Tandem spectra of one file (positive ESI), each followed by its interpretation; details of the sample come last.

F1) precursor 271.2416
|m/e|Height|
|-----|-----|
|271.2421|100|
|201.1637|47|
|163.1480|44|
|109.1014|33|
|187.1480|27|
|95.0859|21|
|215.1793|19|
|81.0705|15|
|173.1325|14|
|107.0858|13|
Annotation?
Composition C20H31+; not identified further. RT = 10.8 min.
Annotated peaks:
  81.0705 = C6H9+
  95.0859 = C7H11+
  107.0858 = C8H11+
  109.1014 = C8H13+
  163.1480 = C12H19+
  173.1325 = C13H17+
  187.1480 = C14H19+
  201.1637 = C15H21+
  215.1793 = C16H23+
  271.2421 = precursor

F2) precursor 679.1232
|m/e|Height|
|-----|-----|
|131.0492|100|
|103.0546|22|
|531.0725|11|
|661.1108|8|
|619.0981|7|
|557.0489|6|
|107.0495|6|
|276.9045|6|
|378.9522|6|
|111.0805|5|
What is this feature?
C26H31BrF3N4O9+ fits the precursor and fragments; [M+H]+ of C26H30BrF3N4O9. Structure not assigned. RT = 11.3 min.
Annotated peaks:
  111.0805 = C7H11O+
  131.0492 = C9H7O+
  661.1108 = C26H29BrF3N4O8+

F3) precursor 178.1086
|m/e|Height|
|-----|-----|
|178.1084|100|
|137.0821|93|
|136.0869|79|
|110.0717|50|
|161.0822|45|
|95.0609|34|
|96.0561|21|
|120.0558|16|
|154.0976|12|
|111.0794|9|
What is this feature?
Composition C8H12N5+; not identified further. RT = 12.6 min.
Annotated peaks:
  95.0609 = C5H7N2+
  96.0561 = C4H6N3+
  110.0717 = C5H8N3+
  120.0558 = C6H6N3+
  136.0869 = C7H10N3+
  137.0821 = C6H9N4+
  161.0822 = C8H9N4+
  178.1084 = precursor

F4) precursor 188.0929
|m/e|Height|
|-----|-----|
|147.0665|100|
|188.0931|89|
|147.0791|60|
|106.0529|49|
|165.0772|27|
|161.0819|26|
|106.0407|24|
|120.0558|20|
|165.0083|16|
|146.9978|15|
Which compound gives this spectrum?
Composition C9H10N5+; not identified further. RT = 12.8 min.
Annotated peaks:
  106.0407 = C5H4N3+
  106.0529 = C6H6N2+•
  120.0558 = C6H6N3+
  147.0665 = C7H7N4+
  147.0791 = C8H9N3+•
  161.0819 = C8H9N4+
  188.0931 = precursor

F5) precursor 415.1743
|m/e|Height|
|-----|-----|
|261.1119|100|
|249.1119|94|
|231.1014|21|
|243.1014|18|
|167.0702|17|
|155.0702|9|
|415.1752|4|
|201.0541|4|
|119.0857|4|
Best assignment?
Composition C23H27O7+; not identified further. RT = 11.3 min.
Annotated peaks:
  155.0702 = C8H11O3+
  167.0702 = C9H11O3+
  231.1014 = C14H15O3+
  243.1014 = C15H15O3+
  249.1119 = C14H17O4+
  261.1119 = C15H17O4+
  415.1752 = precursor

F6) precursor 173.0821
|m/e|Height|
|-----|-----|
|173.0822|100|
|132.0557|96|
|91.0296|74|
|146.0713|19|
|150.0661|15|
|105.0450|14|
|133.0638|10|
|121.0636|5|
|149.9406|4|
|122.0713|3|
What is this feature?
Composition C9H9N4+; not identified further. RT = 12.6 min.
Annotated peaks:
  91.0296 = C5H3N2+
  105.0450 = C6H5N2+
  132.0557 = C7H6N3+
  133.0638 = C7H7N3+•
  146.0713 = C8H8N3+
  173.0822 = precursor

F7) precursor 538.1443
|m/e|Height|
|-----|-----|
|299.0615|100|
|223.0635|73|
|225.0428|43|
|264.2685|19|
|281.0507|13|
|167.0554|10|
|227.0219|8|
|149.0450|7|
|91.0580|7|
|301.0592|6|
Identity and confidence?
Not annotated. RT = 11.7 min

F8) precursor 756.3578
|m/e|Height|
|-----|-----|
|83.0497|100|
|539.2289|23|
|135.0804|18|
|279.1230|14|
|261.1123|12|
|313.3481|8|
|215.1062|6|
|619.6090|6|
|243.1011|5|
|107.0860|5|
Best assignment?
C40H54NO13+; most likely C40H50O13 as [M+NH4]+. No structure assigned. Class: Prenol lipids. RT = 11.0 min.
Annotated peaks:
  83.0497 = C5H7O+
  107.0860 = C8H11+
  215.1062 = C14H15O2+
  243.1011 = C15H15O3+
  261.1123 = C15H17O4+
  279.1230 = C15H19O5+
  539.2289 = C30H35O9+
Structure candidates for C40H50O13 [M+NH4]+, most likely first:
  0.12 CC=C(C)C(=O)OC(C1=C(C)C(=O)OC1OC1OC(=O)C(C)=C1C(OC(=O)C(C)=CC)C1(C)C(C)CCC2OC21C=O)C1(C)C(C)CCC2OC21C=O
  0.88 none of these

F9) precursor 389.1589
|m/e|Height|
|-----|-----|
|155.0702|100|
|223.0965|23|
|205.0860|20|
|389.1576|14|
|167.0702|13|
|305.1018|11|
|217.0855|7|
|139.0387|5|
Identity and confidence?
Composition C21H25O7+; not identified further. RT = 11.1 min.
Annotated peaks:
  139.0387 = C7H7O3+
  155.0702 = C8H11O3+
  167.0702 = C9H11O3+
  205.0860 = C12H13O3+
  217.0855 = C13H13O3+
  223.0965 = C12H15O4+
  305.1018 = C16H17O6+
  389.1576 = precursor

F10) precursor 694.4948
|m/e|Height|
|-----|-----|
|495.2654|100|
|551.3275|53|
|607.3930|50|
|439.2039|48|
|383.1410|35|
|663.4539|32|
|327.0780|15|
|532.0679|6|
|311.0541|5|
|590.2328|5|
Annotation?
No annotation. RT = 12.2 min

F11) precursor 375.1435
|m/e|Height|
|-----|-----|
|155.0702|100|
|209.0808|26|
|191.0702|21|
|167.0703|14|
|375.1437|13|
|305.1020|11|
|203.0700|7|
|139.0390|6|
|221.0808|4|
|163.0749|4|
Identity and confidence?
Composition C20H23O7+; not identified further. RT = 10.9 min.
Annotated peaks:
  139.0390 = C7H7O3+
  155.0702 = C8H11O3+
  167.0703 = C9H11O3+
  191.0702 = C11H11O3+
  203.0700 = C12H11O3+
  209.0808 = C11H13O4+
  305.1020 = C16H17O6+
  375.1437 = precursor

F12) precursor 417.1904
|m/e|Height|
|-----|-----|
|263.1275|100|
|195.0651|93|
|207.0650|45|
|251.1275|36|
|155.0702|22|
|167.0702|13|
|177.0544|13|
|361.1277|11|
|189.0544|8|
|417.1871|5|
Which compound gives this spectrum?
Level 3: related to the [M+H]+ ion of Arzanol, CCc1oc(=O)c(Cc2c(O)c(CC=C(C)C)c(O)c(C(C)=O)c2O)c(O)c1C, with +CH2 (+14.0157 Da). Formula C23H28O7, [M+H]+. The formula is firmer than the structure. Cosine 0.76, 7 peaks. RT = 11.4 min.
Annotated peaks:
  155.0702 = C8H11O3+
  167.0702 = C9H11O3+
  195.0651 = C10H11O4+
  207.0650 = C11H11O4+
  251.1275 = C14H19O4+
  263.1275 = C15H19O4+
  361.1277 = C19H21O7+
  417.1871 = precursor

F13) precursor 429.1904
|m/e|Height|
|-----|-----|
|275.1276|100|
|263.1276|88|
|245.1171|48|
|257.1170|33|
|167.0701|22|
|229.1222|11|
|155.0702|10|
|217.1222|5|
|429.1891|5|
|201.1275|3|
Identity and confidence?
Composition C24H29O7+; not identified further. RT = 11.4 min.
Annotated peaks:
  155.0702 = C8H11O3+
  167.0701 = C9H11O3+
  217.1222 = C14H17O2+
  229.1222 = C15H17O2+
  245.1171 = C15H17O3+
  257.1170 = C16H17O3+
  263.1276 = C15H19O4+
  275.1276 = C16H19O4+
  429.1891 = precursor

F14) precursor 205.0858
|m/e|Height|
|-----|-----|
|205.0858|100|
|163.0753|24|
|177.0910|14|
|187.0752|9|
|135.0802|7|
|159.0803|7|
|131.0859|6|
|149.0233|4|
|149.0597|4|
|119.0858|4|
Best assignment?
Composition C12H13O3+; not identified further. Possibly an in-source product of F9. RT = 11.2 min.
Annotated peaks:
  119.0858 = C9H11+
  131.0859 = C10H11+
  149.0233 = C8H5O3+
  149.0597 = C9H9O2+
  159.0803 = C11H11O+
  163.0753 = C10H11O2+
  177.0910 = C11H13O2+
  187.0752 = C12H11O2+
  205.0858 = precursor

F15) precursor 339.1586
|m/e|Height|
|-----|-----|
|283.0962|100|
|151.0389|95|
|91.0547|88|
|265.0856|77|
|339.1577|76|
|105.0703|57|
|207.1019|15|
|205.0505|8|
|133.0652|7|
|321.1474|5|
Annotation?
Unknown. RT = 11.1 min

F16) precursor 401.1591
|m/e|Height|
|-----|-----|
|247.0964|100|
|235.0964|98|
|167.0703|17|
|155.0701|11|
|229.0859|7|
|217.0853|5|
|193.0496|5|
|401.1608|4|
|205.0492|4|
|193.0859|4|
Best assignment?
C22H25O7+; most likely C22H24O7 as [M+H]+. No structure assigned. RT = 11.0 min.
Annotated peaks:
  155.0701 = C8H11O3+
  167.0703 = C9H11O3+
  193.0496 = C10H9O4+
  205.0492 = C11H9O4+
  229.0859 = C14H13O3+
  235.0964 = C13H15O4+
  247.0964 = C14H15O4+
  401.1608 = precursor

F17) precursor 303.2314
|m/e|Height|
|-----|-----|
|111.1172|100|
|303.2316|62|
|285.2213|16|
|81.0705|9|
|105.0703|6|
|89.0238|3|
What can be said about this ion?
Composition C20H31O2+; not identified further. RT = 11.3 min.
Annotated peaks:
  81.0705 = C6H9+
  105.0703 = C8H9+
  111.1172 = C8H15+
  285.2213 = C20H29O+
  303.2316 = precursor

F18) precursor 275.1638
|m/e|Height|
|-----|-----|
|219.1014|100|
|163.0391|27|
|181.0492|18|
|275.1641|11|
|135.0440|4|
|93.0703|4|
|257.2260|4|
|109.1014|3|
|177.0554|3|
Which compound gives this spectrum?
Best ion formula, uncertain: C17H23O3+. RT = 11.1 min.
Annotated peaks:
  135.0440 = C8H7O2+
  163.0391 = C9H7O3+
  219.1014 = C13H15O3+
  275.1641 = precursor

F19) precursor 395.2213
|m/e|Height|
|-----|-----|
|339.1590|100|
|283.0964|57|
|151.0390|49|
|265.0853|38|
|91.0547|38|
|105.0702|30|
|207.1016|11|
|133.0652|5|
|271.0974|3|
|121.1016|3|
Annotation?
Composition C25H31O4+; not identified further. Class: Linear 1,3-diarylpropanoids. RT = 11.1 min.
Annotated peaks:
  91.0547 = C7H7+
  105.0702 = C8H9+
  133.0652 = C9H9O+
  151.0390 = C8H7O3+
  207.1016 = C12H15O3+
  283.0964 = C17H15O4+
  339.1590 = C21H23O4+

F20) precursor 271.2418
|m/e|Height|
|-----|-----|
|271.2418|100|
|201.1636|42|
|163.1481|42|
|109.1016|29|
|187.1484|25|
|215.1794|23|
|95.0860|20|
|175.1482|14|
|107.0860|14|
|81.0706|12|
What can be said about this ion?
Composition C20H31+; not identified further. RT = 11.6 min.
Annotated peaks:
  81.0706 = C6H9+
  95.0860 = C7H11+
  107.0860 = C8H11+
  109.1016 = C8H13+
  163.1481 = C12H19+
  175.1482 = C13H19+
  187.1484 = C14H19+
  201.1636 = C15H21+
  215.1794 = C16H23+
  271.2418 = precursor

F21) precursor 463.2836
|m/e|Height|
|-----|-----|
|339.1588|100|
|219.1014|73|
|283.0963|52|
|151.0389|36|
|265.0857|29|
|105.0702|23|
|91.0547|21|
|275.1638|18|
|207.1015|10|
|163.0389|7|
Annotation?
C30H39O4+; most likely C30H38O4 as [M+H]+. No structure assigned. RT = 11.1 min.
Annotated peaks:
  91.0547 = C7H7+
  105.0702 = C8H9+
  151.0389 = C8H7O3+
  163.0389 = C9H7O3+
  207.1015 = C12H15O3+
  219.1014 = C13H15O3+
  265.0857 = C17H13O3+
  275.1638 = C17H23O3+
  283.0963 = C17H15O4+
  339.1588 = C21H23O4+
Structure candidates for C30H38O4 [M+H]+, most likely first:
  0.17 Helilupolone, CC(C)=CCC1=C(O)C(CC=C(C)C)(CC=C(C)C)C(=O)C(C(=O)CCc2ccccc2)=C1O
  0.83 none of these

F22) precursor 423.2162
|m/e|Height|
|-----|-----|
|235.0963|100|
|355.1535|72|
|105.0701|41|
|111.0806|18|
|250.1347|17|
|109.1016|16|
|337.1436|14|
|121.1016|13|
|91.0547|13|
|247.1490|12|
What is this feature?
Best ion formula, uncertain: C26H31O5+. RT = 10.9 min.
Annotated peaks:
  91.0547 = C7H7+
  105.0701 = C8H9+
  109.1016 = C8H13+
  111.0806 = C7H11O+
  121.1016 = C9H13+
  235.0963 = C13H15O4+
  247.1490 = C19H19+
  250.1347 = C18H18O+•
  337.1436 = C21H21O4+
  355.1535 = C21H23O5+

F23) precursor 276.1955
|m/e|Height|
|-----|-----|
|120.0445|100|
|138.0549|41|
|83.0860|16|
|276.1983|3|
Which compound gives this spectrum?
Composition C17H26NO2+; not identified further. Class: Prenol lipids. RT = 11.0 min.
Annotated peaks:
  83.0860 = C6H11+
  120.0445 = C7H6NO+
  138.0549 = C7H8NO2+
  276.1983 = precursor

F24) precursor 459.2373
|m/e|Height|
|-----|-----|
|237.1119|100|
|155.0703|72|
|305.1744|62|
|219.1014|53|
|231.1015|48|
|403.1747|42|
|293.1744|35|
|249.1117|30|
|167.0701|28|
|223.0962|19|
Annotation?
Level 3: related to the [M+H]+ ion of Arzanol, CCc1oc(=O)c(Cc2c(O)c(CC=C(C)C)c(O)c(C(C)=O)c2O)c(O)c1C, with +C4H8 (+56.0626 Da). Ion C26H35O7+, neutral C26H34O7. Treat the relationship as a lead only. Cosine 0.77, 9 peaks. RT = 11.4 min.
Annotated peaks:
  155.0703 = C8H11O3+
  167.0701 = C9H11O3+
  219.1014 = C13H15O3+
  231.1015 = C14H15O3+
  237.1119 = C13H17O4+
  249.1117 = C14H17O4+
  293.1744 = C17H25O4+
  305.1744 = C18H25O4+
  403.1747 = C22H27O7+

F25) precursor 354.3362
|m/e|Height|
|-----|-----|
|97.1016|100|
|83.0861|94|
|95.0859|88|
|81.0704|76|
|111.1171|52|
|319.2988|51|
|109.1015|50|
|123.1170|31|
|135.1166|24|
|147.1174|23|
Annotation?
Composition C22H44NO2+; not identified further. RT = 11.2 min.
Annotated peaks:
  81.0704 = C6H9+
  83.0861 = C6H11+
  95.0859 = C7H11+
  97.1016 = C7H13+
  109.1015 = C8H13+
  111.1171 = C8H15+
  123.1170 = C9H15+
  135.1166 = C10H15+
  147.1174 = C11H15+

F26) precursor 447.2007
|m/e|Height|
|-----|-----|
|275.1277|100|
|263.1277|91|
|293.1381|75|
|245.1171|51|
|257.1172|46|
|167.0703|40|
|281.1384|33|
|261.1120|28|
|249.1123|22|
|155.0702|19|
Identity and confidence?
C24H31O8+; most likely C24H30O8 as [M+H]+. No structure assigned. RT = 10.9 min.
Annotated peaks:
  155.0702 = C8H11O3+
  167.0703 = C9H11O3+
  245.1171 = C15H17O3+
  249.1123 = C14H17O4+
  257.1172 = C16H17O3+
  261.1120 = C15H17O4+
  263.1277 = C15H19O4+
  275.1277 = C16H19O4+
  281.1384 = C15H21O5+
  293.1381 = C16H21O5+
Structure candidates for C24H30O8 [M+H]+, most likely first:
  0.50 C=C(C)C(O)Cc1c(O)c(Cc2c(O)c(C)c(CC)oc2=O)c(O)c(C(=O)C(C)C)c1O
  0.50 none of these

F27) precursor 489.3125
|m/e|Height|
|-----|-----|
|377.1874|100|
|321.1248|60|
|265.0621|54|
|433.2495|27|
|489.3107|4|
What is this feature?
C29H46O4P+; most likely C29H45O4P as [M+H]+. No structure assigned. Class: Organic phosphoric acids and derivatives. RT = 11.8 min.
Annotated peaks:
  265.0621 = C13H14O4P+
  321.1248 = C17H22O4P+
  377.1874 = C21H30O4P+
  433.2495 = C25H38O4P+
  489.3107 = precursor
Structure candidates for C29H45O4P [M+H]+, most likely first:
  0.30 bis(2,4-ditert-butylphenyl) methyl phosphate, COP(=O)(Oc1ccc(C(C)(C)C)cc1C(C)(C)C)Oc1ccc(C(C)(C)C)cc1C(C)(C)C
  0.08 Cc1cc(C(C)(C)C)c(OP(=O)(O)Oc2ccc(C(C)(C)C)cc2C(C)(C)C)c(C(C)(C)C)c1 (in silico)
  0.62 none of these

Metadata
Source given for the study: environmental samples
Acquired on: Q Exactive
Preparation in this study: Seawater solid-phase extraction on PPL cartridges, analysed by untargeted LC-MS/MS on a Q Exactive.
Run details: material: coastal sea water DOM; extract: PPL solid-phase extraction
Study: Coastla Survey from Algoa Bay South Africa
